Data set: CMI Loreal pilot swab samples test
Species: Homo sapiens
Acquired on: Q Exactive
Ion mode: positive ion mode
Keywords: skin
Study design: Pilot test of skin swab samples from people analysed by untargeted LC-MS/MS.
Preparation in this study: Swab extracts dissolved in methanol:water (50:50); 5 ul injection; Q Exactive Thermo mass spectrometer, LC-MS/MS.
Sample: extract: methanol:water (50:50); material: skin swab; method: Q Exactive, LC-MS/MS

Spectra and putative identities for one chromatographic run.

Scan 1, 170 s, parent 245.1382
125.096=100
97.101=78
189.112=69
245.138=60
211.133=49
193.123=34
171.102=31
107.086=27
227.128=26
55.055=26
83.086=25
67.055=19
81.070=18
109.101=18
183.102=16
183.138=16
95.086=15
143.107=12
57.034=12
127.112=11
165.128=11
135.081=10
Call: Fragments: 227.128 C12H19O4+, 189.112 C9H17O4+, 171.102 C9H15O3+, 125.096 C8H13O+, 107.086 C8H11+, 97.101 C7H13+. Composition C12H21O5+; not identified further. (p = 1.00)

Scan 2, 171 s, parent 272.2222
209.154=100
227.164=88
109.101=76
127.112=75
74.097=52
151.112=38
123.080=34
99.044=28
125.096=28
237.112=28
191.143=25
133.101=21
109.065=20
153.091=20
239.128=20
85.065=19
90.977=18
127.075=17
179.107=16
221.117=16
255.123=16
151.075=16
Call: Peaks explained: 227.164 C13H23O3+, 209.154 C13H21O2+. Composition C15H30NO3+; not identified further. (p = 0.99)

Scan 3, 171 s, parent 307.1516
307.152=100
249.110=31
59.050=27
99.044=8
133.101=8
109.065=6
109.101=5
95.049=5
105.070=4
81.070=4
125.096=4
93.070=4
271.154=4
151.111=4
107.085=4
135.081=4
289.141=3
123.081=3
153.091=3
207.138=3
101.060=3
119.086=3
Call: Main product ions: 249.110 C12H18NaO4+, 99.044 C5H7O2+, 59.050 C3H7O+. C15H24NaO5+; most likely C15H24O5 as [M+Na]+. No structure assigned. (p = 0.92)

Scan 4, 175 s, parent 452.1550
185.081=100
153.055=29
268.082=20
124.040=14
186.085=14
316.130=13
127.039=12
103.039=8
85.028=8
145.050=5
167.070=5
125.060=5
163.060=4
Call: Composition C21H26NO10+; not identified further. (p = 0.90)

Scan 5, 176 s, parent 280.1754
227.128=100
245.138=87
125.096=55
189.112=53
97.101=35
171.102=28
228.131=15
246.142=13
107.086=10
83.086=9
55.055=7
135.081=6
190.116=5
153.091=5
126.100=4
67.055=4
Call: Assigned ions: 245.138 C12H21O5+, 227.128 C12H19O4+, 125.096 C8H13O+. C12H26NO6+; most likely C12H22O6 as [M+NH4]+. No structure assigned. (p = 1.00)

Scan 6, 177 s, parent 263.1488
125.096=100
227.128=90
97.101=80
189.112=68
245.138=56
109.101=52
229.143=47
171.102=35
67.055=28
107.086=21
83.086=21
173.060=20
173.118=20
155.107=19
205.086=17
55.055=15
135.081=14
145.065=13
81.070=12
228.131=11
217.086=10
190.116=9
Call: [M+H]+ of C12H22O6. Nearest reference: MG 9:1;O2; the fit is partial. (monoacylglycerol)

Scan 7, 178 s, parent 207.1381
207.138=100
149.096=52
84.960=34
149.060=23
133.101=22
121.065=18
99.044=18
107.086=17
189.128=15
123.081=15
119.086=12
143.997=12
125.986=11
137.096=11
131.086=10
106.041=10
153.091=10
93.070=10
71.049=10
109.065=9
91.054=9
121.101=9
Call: Composition C13H19O2+; not identified further. (p = 1.00)

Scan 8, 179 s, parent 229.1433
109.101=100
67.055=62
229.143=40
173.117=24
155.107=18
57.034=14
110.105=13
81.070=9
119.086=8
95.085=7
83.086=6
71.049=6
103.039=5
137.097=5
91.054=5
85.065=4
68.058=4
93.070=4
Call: Composition C12H21O4+; not identified further. Possibly formed in the source. (p = 1.00)

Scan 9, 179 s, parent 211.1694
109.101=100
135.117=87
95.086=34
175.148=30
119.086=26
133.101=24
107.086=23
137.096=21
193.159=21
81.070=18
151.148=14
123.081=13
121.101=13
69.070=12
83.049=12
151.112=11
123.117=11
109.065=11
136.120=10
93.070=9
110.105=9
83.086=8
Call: Fragments: 135.117 C10H15+, 109.101 C8H13+, 95.086 C7H11+. Composition C13H23O2+; not identified further. (p = 1.00)

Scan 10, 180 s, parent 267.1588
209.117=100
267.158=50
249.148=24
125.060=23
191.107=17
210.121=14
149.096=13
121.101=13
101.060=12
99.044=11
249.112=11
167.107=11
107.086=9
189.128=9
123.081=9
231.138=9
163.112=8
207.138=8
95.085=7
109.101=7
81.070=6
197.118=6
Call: Fragment formulas: 249.148 C15H21O3+, 209.117 C12H17O3+, 191.107 C12H15O2+, 125.060 C7H9O2+. Composition C15H23O4+; not identified further. (p = 1.00)

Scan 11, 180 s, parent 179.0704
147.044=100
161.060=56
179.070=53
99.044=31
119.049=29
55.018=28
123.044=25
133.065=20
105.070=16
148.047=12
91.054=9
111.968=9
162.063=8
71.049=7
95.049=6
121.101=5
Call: Losses: H2O (water) to 161.060, CH4O (methanol) to 147.044. Characteristic ions: 147.044 coumaroyl acylium. Level 2: Coniferyl aldehyde | C10H10O3 | [M+H]+ | COc1cc(C=CC=O)ccc1O

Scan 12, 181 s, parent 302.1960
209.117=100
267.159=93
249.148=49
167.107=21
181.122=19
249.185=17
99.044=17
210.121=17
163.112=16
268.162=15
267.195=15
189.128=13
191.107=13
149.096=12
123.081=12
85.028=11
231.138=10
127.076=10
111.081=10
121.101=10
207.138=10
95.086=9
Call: C15H28NO5+; most likely C15H24O5 as [M+NH4]+. No structure assigned. (p = 0.96)

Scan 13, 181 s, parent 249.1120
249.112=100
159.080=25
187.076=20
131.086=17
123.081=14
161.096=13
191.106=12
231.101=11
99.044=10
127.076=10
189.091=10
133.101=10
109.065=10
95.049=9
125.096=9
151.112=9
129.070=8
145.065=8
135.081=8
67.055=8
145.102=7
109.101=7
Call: Fragment formulas: 187.076 C12H11O2+, 159.080 C11H11O+. Composition C14H17O4+; not identified further. (p = 0.99)

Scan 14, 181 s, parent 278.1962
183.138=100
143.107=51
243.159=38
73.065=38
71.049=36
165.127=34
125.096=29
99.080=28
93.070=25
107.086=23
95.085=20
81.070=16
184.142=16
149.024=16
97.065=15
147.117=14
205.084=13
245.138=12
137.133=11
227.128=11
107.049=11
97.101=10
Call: Peaks explained: 243.159 C13H23O4+, 183.138 C11H19O2+, 165.127 C11H17O+, 143.107 C8H15O2+, 73.065 C4H9O+, 71.049 C4H7O+. C13H28NO5+; most likely C13H24O5 as [M+NH4]+. No structure assigned. (p = 0.95)

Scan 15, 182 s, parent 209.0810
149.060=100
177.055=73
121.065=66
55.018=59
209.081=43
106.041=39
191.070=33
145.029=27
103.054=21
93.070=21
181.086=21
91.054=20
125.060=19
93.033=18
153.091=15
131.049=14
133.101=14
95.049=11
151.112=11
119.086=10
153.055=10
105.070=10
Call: Main product ions: 177.055 C10H9O3+, 149.060 C9H9O2+, 121.065 C8H9O+, 55.018 C3H3O+. Tentative: Sinapaldehyde (C11H12O4, [M+H]+), c1c(C=CC=O)cc(OC)c(O)c1OC, or a close isomer. (Phenols)

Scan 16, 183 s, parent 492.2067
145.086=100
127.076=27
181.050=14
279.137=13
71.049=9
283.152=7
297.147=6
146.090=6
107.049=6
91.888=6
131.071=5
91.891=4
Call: Peaks explained: 145.086 C7H13O3+, 127.076 C7H11O2+. C21H34NO12+; most likely C21H30O12 as [M+NH4]+. No structure assigned. (p = 0.92)

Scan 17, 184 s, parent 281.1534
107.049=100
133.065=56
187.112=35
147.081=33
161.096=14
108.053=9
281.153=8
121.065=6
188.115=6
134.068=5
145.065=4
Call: Assigned ions: 187.112 C13H15O+, 147.081 C10H11O+, 133.065 C9H9O+, 107.049 C7H7O+. Composition C19H21O2+; not identified further. (p = 0.98)

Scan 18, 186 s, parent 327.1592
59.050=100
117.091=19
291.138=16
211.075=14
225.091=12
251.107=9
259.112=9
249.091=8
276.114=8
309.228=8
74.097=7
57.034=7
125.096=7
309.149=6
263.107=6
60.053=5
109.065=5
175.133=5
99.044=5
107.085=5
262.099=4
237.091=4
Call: Composition C20H23O4+; not identified further. (p = 0.99)

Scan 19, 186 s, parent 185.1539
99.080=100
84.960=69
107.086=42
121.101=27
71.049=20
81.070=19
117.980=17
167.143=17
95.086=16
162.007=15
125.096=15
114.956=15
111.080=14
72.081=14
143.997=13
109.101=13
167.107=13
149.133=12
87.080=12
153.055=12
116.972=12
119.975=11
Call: C11H21O2+; most likely C11H20O2 as [M+H]+. No structure assigned. (p = 0.92)

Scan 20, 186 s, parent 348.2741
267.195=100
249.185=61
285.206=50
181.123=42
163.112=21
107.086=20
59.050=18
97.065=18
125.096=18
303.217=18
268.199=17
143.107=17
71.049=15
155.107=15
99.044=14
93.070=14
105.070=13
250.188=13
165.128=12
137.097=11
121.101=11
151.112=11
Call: C18H38NO5+; most likely C18H34O5 as [M+NH4]+. No structure assigned. (p = 0.92)

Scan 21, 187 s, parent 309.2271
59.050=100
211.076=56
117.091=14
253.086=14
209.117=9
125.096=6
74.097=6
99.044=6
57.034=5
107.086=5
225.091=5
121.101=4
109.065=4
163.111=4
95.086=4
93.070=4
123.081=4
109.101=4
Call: Peaks explained: 117.091 C6H13O2+, 59.050 C3H7O+. C15H33O6+; most likely C15H32O6 as [M+H]+. No structure assigned. (p = 0.92).
Chance of each structure for C15H32O6 [M+H]+: PPG (5), CC(O)COC(C)COC(C)COC(C)COC(C)CO 0.30; CC(O)COCC(C)OC(C)COCC(C)OC(C)CO 0.08; CC(O)COC(C)COCC(C)OCC(C)OCC(C)O 0.07; something else 0.55

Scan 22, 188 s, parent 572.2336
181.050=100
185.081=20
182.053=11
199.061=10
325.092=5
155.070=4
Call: C26H38NO13+; most likely C26H34O13 as [M+NH4]+. No structure assigned. Likely class: Tannins. (p = 0.98).
Chance of each structure for C26H34O13 [M+NH4]+: COc1cc(C(=O)OCC2OC(Oc3c(OC)cc(CCCO)cc3OC)C(O)C(O)C2O)cc(OC)c1O (in silico) 0.08; COc1cc(C(=O)OCC2OC(Oc3c(OC)cc(CC(C)O)cc3OC)C(O)C(O)C2O)cc(OC)c1O (in silico) 0.03; something else 0.89

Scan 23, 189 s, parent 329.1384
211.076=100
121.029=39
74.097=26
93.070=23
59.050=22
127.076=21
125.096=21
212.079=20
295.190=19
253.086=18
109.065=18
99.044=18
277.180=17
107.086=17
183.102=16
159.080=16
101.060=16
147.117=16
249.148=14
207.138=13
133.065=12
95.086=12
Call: Assigned ions: 211.076 C14H11O2+, 121.029 C7H5O2+, 93.070 C7H9+. Composition C19H21O5+; not identified further. (p = 0.99)

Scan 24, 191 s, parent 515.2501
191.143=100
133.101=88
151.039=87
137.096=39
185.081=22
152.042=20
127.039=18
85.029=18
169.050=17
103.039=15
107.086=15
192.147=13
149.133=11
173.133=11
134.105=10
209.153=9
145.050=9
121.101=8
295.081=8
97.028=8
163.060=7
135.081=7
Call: Fragments: 191.143 C13H19O+, 151.039 C8H7O3+, 137.096 C9H13O+, 133.101 C10H13+. C25H39O11+; most likely C25H38O11 as [M+H]+. No structure assigned. Likely class: Saccharolipids. (p = 0.97).
Chance of each structure for C25H38O11 [M+H]+: CC1=CC(=O)CC(C)(C)C1C=CC(C)OC1OC(CO)C(O)C(OC(=O)CC(C)(O)CC(=O)O)C1O (in silico) 0.08; CC1=CC(=O)CC(C)(C)C1C=CC(C)OC1OC(COC(=O)CC(C)(O)CC(=O)O)C(O)C(O)C1O (in silico) 0.07; something else 0.85

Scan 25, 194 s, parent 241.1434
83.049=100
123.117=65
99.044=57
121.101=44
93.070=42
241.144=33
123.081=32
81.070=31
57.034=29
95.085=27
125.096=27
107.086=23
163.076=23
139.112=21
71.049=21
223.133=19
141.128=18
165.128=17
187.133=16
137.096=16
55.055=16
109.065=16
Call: Composition C13H21O4+; not identified further. (p = 0.93)
